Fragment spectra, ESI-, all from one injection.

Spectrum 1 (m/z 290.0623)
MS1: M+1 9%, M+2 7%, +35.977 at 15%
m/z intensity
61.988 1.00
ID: Level 4: C9H12N3O8-. Eluted at 63 s. Energy setting: 30.

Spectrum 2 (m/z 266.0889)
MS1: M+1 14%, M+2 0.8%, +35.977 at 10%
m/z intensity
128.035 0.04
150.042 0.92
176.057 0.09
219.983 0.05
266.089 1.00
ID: The ion is C10H12N5O4-. Likely class: Purine nucleosides. (p = 1.00). Eluted at 64 s. Energy setting: 30.
Peaks:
  266.089 C10H12N5O4- precursor
  176.057 C7H6N5O- (loss of C3H6O3)
  150.042 C5H4N5O- (loss of C5H8O3)
  128.035 C5H6NO3- (loss of C5H6N4O)

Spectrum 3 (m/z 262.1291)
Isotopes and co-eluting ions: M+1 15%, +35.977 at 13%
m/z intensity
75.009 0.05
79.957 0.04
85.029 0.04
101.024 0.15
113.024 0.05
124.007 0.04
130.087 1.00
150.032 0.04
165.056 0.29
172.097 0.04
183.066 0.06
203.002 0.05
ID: Likely formula C11H21NO6 ([M-H]-, ion C11H20NO6-). (p = 0.94). Eluted at 68 s. Energy setting: 30.
Ranked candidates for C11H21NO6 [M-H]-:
  CC(C)CC(NCC(=O)C(O)C(O)CO)C(=O)O (17%)
  CCC(C)C(NCC(=O)C(O)C(O)CO)C(=O)O (5%)
  none of these (78%)
Peaks:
  183.066 C9H11O4- (loss of C2H9NO2)
  165.056 C9H9O3- (loss of C2H11NO3)
  130.087 C6H12NO2- (loss of C5H8O4)
  113.024 C5H5O3- (loss of C6H15NO3)
  101.024 C4H5O3- (loss of C7H15NO3)
  85.029 C4H5O2- (loss of C7H15NO4)
  75.009 C2H3O3- (loss of C9H17NO3)

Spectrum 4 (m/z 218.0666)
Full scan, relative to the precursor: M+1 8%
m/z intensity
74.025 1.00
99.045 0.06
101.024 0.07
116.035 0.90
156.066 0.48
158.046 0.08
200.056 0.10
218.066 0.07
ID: Likely formula C8H13NO6 ([M-H]-, ion C8H12NO6-). Likely class: Carboxylic acids and derivatives. (p = 1.00). Eluted at 58 s. Energy setting: 30.
Ranked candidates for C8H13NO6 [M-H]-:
  CC(O)(CC(=O)O)CC(=O)NCC(=O)O (28%)
  none of these (72%)
Peaks:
  218.066 C8H12NO6- precursor
  200.056 C8H10NO5- (loss of H2O)
  158.046 C6H8NO4- (loss of C2H4O2)
  156.066 C7H10NO3- (loss of CH2O3)
  116.035 C4H6NO3- (loss of C4H6O3)
  101.024 C4H5O3- (loss of C4H7NO3)
  99.045 C5H7O2- (loss of C3H5NO4)
  74.025 C2H4NO2- (loss of C6H8O4)

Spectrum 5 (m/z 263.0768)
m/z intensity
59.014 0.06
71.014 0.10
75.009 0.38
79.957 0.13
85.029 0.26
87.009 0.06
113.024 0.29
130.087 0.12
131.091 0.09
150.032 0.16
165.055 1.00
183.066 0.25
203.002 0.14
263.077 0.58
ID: Likely formula C10H16O8 ([M-H]-, ion C10H15O8-). (p = 0.99). Eluted at 67 s. Energy setting: 30.
Peaks:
  263.077 C10H15O8- precursor
  183.066 C9H11O4- (loss of CH4O4)
  165.055 C9H9O3- (loss of CH6O5)
  150.032 C8H6O3-•
  113.024 C5H5O3- (loss of C5H10O5)
  87.009 C3H3O3- (loss of C7H12O5)
  85.029 C4H5O2- (loss of C6H10O6)
  75.009 C2H3O3- (loss of C8H12O5)
  71.014 C3H3O2- (loss of C7H12O6)
  59.014 C2H3O2-

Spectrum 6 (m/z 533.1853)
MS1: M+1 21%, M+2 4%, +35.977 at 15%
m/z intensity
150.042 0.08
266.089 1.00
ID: The ion is C20H25N10O8-. Likely class: Purine nucleosides. (p = 0.98). Eluted at 65 s. Energy setting: 30.
Peaks:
  266.089 C10H12N5O4-
  150.042 C5H4N5O-

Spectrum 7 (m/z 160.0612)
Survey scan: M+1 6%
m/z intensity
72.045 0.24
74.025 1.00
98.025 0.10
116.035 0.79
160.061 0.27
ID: The ion is C6H10NO4-. Likely class: Carboxylic acids and derivatives. (p = 1.00). Eluted at 58 s. Energy setting: 30.
Peaks:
  160.061 C6H10NO4- precursor
  116.035 C4H6NO3- (loss of C2H4O)
  98.025 C4H4NO2- (loss of C2H6O2)
  74.025 C2H4NO2- (loss of C4H6O2)
  72.045 C3H6NO- (loss of C3H4O3)

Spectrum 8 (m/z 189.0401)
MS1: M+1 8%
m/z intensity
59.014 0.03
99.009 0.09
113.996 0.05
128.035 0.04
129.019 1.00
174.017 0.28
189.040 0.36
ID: The ion is C7H9O6-. (p = 1.00). Eluted at 61 s. Energy setting: 30.
Peaks:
  189.040 C7H9O6- precursor
  174.017 C6H6O6-•
  129.019 C5H5O4- (loss of C2H4O2)
  99.009 C4H3O3- (loss of C3H6O3)

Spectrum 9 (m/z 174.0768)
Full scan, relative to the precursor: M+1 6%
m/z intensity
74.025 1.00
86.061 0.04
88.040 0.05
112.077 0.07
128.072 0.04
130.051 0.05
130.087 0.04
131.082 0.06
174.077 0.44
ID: Likely formula C7H13NO4 ([M-H]-, ion C7H12NO4-). Likely class: Carboxylic acids and derivatives. (p = 0.96). Eluted at 68 s. Energy setting: 30.
Ranked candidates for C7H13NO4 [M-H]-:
  3-hydroxy-2-(propanoylamino)butanoic acid, CCC(=O)NC(C(=O)O)C(C)O (in silico) (12%)
  2-[(3-hydroxy-2-methylbutanoyl)amino]acetic acid, CC(O)C(C)C(=O)NCC(=O)O (in silico) (5%)
  none of these (83%)
Peaks:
  174.077 C7H12NO4- precursor
  130.087 C6H12NO2- (loss of CO2)
  130.051 C5H8NO3- (loss of C2H4O)
  128.072 C6H10NO2- (loss of CH2O2)
  112.077 C6H10NO- (loss of CH2O3)
  88.040 C3H6NO2- (loss of C4H6O2)
  74.025 C2H4NO2- (loss of C5H8O2)

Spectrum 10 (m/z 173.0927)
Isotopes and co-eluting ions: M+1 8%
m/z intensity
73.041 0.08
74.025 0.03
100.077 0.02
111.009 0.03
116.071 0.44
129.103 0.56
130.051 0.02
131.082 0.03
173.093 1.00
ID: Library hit: Gly-Val; C7H14N2O3; [M-H]-; CC(C)C(NC(=O)CN)C(=O)O. (Organic acids and derivatives > Carboxylic acids and derivatives). Eluted at 64 s. Energy setting: 30.
Peaks:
  173.093 C7H13N2O3- precursor
  129.103 C6H13N2O- (loss of CO2)
  116.071 C5H10NO2- (piece *NC(C(=O)O)C(C)C)
  100.077 C5H10NO- (loss of C2H3NO2)
  73.041 C2H5N2O- (loss of C5H8O2)

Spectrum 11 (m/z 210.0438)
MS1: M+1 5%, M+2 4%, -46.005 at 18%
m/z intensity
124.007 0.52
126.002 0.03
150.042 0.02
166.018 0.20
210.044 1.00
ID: The ion is C6H12NO5S-. (p = 1.00). Eluted at 56 s. Energy setting: 30.
Peaks:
  210.044 C6H12NO5S- precursor
  166.018 C4H8NO4S- (loss of C2H4O)
  126.002 C5H4NOS- (loss of CH8O4)
  124.007 C2H6NO3S- (loss of C4H6O2)

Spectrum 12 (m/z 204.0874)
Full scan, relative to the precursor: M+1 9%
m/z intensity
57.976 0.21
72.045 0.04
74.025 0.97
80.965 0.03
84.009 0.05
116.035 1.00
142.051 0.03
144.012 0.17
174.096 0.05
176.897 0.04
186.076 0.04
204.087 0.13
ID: Likely formula C8H15NO5 ([M-H]-, ion C8H14NO5-). Likely class: Carboxylic acids and derivatives. (p = 0.99). Eluted at 62 s. Energy setting: 30.
Peaks:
  204.087 C8H14NO5- precursor
  186.076 C8H12NO4- (loss of H2O)
  116.035 C4H6NO3- (loss of C4H8O2)
  84.009 C3H2NO2- (loss of C5H12O3)
  74.025 C2H4NO2- (loss of C6H10O3)

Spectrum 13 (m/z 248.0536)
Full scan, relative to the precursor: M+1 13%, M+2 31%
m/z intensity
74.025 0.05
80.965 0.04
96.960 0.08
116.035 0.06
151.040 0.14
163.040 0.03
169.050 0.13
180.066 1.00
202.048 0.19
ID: The ion is C10H11NNaO5-. Likely class: Carboxylic acids and derivatives. This ion alone may not settle the call. (p = 0.96). Eluted at 61 s. Energy setting: 30.
Peaks:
  202.048 C9H9NNaO3- (loss of CH2O2)
  180.066 C9H10NO3- (loss of CHNaO2)
  169.050 C8H9O4- (loss of C2H2NNaO)
  151.040 C8H7O3- (loss of C2H4NNaO2)
  116.035 C4H6NO3- (loss of C6H5NaO2)
  74.025 C2H4NO2- (loss of C8H7NaO3)

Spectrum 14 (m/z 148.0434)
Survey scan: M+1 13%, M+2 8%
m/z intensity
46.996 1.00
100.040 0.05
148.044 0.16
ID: Methionine, CSCCC(N)C(=O)O; C5H11NO2S, [M-H]-. No standard was run. Likely class: Carboxylic acids and derivatives. (p = 0.90). Eluted at 58 s. Energy setting: 30.
Ranked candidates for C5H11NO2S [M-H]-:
  Methionine, CSCCC(N)C(=O)O (90%)
  none of these (10%)
Peaks:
  148.044 C5H10NO2S- precursor
  100.040 C4H6NO2- (loss of CH4S)
  46.996 CH3S- (loss of C4H7NO2)

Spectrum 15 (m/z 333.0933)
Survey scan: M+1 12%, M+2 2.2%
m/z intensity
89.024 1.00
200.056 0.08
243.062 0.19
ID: Ion formula probably C12H17N2O9-. (p = 0.60). Eluted at 57 s. Energy setting: 30.
Peaks:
  243.062 C9H11N2O6- (loss of C3H6O3)
  200.056 C8H10NO5- (loss of C4H7NO4)
  89.024 C3H5O3-

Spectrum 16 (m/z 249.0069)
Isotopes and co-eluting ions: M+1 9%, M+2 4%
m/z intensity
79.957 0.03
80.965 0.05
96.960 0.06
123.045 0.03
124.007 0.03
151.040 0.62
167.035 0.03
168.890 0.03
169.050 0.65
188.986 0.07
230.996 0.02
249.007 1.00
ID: The ion is C8H9O7S-. (p = 1.00). Eluted at 65 s. Energy setting: 30.
Peaks:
  249.007 C8H9O7S- precursor
  188.986 C6H5O5S- (loss of C2H4O2)
  169.050 C8H9O4- (loss of SO3)
  167.035 C8H7O4- (loss of H2O3S)
  151.040 C8H7O3- (loss of H2O4S)
  96.960 HO4S- (loss of C8H8O3)
  80.965 HO3S- (loss of C8H8O4)

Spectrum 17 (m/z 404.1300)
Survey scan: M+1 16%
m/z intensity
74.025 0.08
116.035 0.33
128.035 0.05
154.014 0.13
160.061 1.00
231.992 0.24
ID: Ion formula probably C15H22N3O10-. This ion alone may not settle the call. (p = 0.74). Eluted at 58 s. Energy setting: 30.
Peaks:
  160.061 C6H10NO4-
  154.014 C6H4NO4-
  128.035 C5H6NO3-
  116.035 C4H6NO3-
  74.025 C2H4NO2-

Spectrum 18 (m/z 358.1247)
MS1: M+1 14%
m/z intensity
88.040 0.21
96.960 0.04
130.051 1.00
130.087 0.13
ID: The ion is C14H20N3O8-. This ion alone may not settle the call. (p = 0.94). Eluted at 65 s. Energy setting: 30.
Peaks:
  130.087 C6H12NO2-
  130.051 C5H8NO3-
  88.040 C3H6NO2-

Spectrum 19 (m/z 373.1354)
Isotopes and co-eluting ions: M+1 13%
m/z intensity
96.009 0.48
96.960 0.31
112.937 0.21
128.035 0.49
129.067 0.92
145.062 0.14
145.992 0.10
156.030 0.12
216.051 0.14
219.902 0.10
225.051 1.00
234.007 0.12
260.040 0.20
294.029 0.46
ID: Likely formula C14H22N4O8 ([M-H]-, ion C14H21N4O8-). (p = 0.95). Eluted at 61 s. Energy setting: 30.
Ranked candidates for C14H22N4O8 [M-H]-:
  CC(=O)NC(C)C(=O)NC(CC(=O)O)C(=O)NC(CCC(N)=O)C(=O)O (in silico) (16%)
  NC(=O)CCC(NC(=O)C(CC(=O)O)NC(=O)C1CC(O)CN1)C(=O)O (in silico) (4%)
  none of these (80%)
Peaks:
  260.040 C9H10NO8- (loss of C5H11N3)
  225.051 C9H9N2O5- (loss of C5H12N2O3)
  216.051 C8H10NO6- (loss of C6H11N3O2)
  156.030 C6H6NO4-
  145.062 C5H9N2O3-
  129.067 C5H9N2O2-
  128.035 C5H6NO3-
  96.009 C4H2NO2-

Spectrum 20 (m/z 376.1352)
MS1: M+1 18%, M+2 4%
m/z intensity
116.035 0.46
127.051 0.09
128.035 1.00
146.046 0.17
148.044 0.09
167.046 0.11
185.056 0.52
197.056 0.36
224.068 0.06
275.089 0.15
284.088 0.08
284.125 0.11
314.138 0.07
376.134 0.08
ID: Likely formula C14H23N3O9 ([M-H]-, ion C14H22N3O9-). Likely class: Polypeptides. (p = 0.98). Eluted at 63 s. Energy setting: 30.
Peaks:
  376.134 C14H22N3O9- precursor
  284.125 C12H18N3O5- (loss of C2H4O4)
  284.088 C11H14N3O6- (loss of C3H8O3)
  275.089 C10H15N2O7- (loss of C4H7NO2)
  224.068 C9H10N3O4- (loss of C5H12O5)
  197.056 C8H9N2O4- (loss of C6H13NO5)
  185.056 C7H9N2O4- (loss of C7H13NO5)
  167.046 C7H7N2O3-
  146.046 C5H8NO4-
  128.035 C5H6NO3-
  127.051 C5H7N2O2-
  116.035 C4H6NO3-

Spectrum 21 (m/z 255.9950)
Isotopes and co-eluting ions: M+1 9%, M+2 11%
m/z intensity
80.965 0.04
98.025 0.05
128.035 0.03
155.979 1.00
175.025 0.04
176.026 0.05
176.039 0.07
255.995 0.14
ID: Likely formula C6H11NO6S2 ([M-H]-, ion C6H10NO6S2-). (p = 0.99). Eluted at 63 s. Energy setting: 30.
Ranked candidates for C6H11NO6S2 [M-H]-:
  O=C(O)CCC(=O)NCCSS(=O)(=O)O (in silico) (23%)
  none of these (77%)
Peaks:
  255.995 C6H10NO6S2- precursor
  176.039 C6H10NO3S- (loss of SO3)
  155.979 C2H6NO3S2- (loss of C4H4O3)
  98.025 C4H4NO2- (loss of C2H6O4S2)

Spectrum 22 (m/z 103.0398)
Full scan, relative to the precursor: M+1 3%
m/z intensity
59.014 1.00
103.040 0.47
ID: The ion is C4H7O3-. (p = 1.00). Eluted at 66 s. Energy setting: 30.
Peaks:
  103.040 C4H7O3- precursor
  59.014 C2H3O2- (loss of C2H4O)

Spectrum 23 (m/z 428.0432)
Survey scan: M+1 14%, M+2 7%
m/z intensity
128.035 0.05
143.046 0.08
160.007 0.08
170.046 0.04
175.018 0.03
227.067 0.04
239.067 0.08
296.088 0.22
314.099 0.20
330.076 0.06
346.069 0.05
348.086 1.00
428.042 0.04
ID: Likely formula C12H19N3O10S2 ([M-H]-, ion C12H18N3O10S2-). Likely class: Carboxylic acids and derivatives. (p = 0.99). Eluted at 66 s. Energy setting: 30.
Ranked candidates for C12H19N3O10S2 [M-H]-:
  CC(=O)NC(CCC(=O)NC(CSS(=O)(=O)O)C(=O)NCC(=O)O)C(=O)O (in silico) (22%)
  none of these (78%)
Peaks:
  428.042 C12H18N3O10S2- precursor
  348.086 C12H18N3O7S- (loss of SO3)
  330.076 C12H16N3O6S- (loss of H2O4S)
  314.099 C12H16N3O7- (loss of H2O3S2)
  160.007 C5H6NO3S-
  143.046 C5H7N2O3-
  128.035 C5H6NO3-

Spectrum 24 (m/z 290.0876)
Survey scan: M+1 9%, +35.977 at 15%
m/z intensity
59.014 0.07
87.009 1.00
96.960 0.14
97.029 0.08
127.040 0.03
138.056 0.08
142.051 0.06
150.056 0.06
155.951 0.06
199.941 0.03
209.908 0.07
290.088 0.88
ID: Likely formula C11H17NO8 ([M-H]-, ion C11H16NO8-). (p = 0.97). Eluted at 56 s. Energy setting: 30.
Ranked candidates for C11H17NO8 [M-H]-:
  5-N-Acetyl-2-deoxy-2,3-didehydro-neuraminic acid, CC(=O)NC1C(O)C=C(C(=O)O)OC1C(O)C(O)CO (45%)
  CC(=O)NC1C2CC(O)(OC1C(O)C(O)CO)C(=O)O2 (18%)
  C=C(OC1C(O)C(CO)OC(O)C1NC(C)=O)C(=O)O (6%)
  CC(=O)NC(C1C=C(O)C(=O)O1)C(O)C(O)C(O)CO (3%)
  CC(=O)NC1C(O)CC2(O)OC1C(C(O)CO)OC2=O (3%)
  none of these (25%)
Peaks:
  290.088 C11H16NO8- precursor
  150.056 C8H8NO2- (loss of C3H8O6)
  142.051 C6H8NO3- (loss of C5H8O5)
  138.056 C7H8NO2- (loss of C4H8O6)
  97.029 C5H5O2- (loss of C6H11NO6)
  87.009 C3H3O3-
  59.014 C2H3O2-

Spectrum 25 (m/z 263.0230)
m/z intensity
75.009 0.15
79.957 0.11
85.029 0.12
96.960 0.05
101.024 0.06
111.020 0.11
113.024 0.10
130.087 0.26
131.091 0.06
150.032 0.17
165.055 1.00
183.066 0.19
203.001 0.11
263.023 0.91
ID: The ion is C9H11O7S-. (p = 1.00). Eluted at 66 s. Energy setting: 30.
Peaks:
  263.023 C9H11O7S- precursor
  203.001 C7H7O5S- (loss of C2H4O2)
  183.066 C9H11O4- (loss of SO3)
  165.055 C9H9O3- (loss of H2O4S)
  150.032 C8H6O3-•
  113.024 C5H5O3- (loss of C4H6O4S)
  101.024 C4H5O3- (loss of C5H6O4S)
  96.960 HO4S- (loss of C9H10O3)
  85.029 C4H5O2- (loss of C5H6O5S)
  75.009 C2H3O3- (loss of C7H8O4S)

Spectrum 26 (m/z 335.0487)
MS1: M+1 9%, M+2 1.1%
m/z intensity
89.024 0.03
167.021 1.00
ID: The ion is C10H7N8O6-. This ion alone may not settle the call. (p = 0.98). Eluted at 57 s. Energy setting: 30.
Peaks:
  167.021 C5H3N4O3- (loss of C5H4N4O3)

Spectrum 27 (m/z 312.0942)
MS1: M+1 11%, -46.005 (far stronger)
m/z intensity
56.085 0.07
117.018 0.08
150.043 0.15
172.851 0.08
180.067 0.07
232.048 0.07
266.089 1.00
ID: The ion is C11H14N5O6-. (p = 1.00). Eluted at 65 s. Energy setting: 30.
Peaks:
  266.089 C10H12N5O4- (loss of CH2O2)
  180.067 C9H10NO3- (loss of C2H4N4O3)
  150.043 C5H4N5O- (loss of C6H10O5)
  117.018 C4H5O4- (loss of C7H9N5O2)

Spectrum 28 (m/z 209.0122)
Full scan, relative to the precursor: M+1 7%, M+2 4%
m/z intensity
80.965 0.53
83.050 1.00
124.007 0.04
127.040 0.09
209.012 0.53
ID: Likely formula C6H10O6S ([M-H]-, ion C6H9O6S-). (p = 0.98). Eluted at 57 s. Energy setting: 30.
Peaks:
  209.012 C6H9O6S- precursor
  127.040 C6H7O3- (loss of H2O3S)
  83.050 C5H7O- (loss of CH2O5S)
  80.965 HO3S- (loss of C6H8O3)

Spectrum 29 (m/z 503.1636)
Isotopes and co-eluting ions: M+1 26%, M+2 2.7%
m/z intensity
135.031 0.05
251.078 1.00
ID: The ion is C20H23N8O8-. (p = 0.98). Eluted at 67 s. Energy setting: 30.
Peaks:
  251.078 C10H11N4O4-
  135.031 C5H3N4O-

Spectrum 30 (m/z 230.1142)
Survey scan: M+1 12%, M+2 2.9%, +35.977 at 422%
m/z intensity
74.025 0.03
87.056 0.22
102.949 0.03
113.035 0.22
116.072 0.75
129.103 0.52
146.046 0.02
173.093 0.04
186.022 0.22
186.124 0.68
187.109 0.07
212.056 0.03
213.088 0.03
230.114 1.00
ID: The ion is C9H16N3O4-. Likely class: Carboxylic acids and derivatives. (p = 1.00). Eluted at 68 s. Energy setting: 30.
Peaks:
  230.114 C9H16N3O4- precursor
  213.088 C9H13N2O4- (loss of NH3)
  187.109 C8H15N2O3- (loss of HNCO)
  186.124 C8H16N3O2- (loss of CO2)
  173.093 C7H13N2O3- (loss of C2H3NO)
  129.103 C6H13N2O- (loss of C3H3NO3)
  116.072 C5H10NO2- (loss of C4H6N2O2)
  113.035 C4H5N2O2- (loss of C5H11NO2)
  87.056 C3H7N2O- (loss of C6H9NO3)

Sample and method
Source: Mus musculus
Mass spectrometer: Thermo Orbitrap Exploris 120
Time: 8 weeks
Dose: 0 mg/kg
Strain: C57BL/6J
Treatment: saline control (gavage)
Material: ileal contents
Extract: 80% methanol-water
Data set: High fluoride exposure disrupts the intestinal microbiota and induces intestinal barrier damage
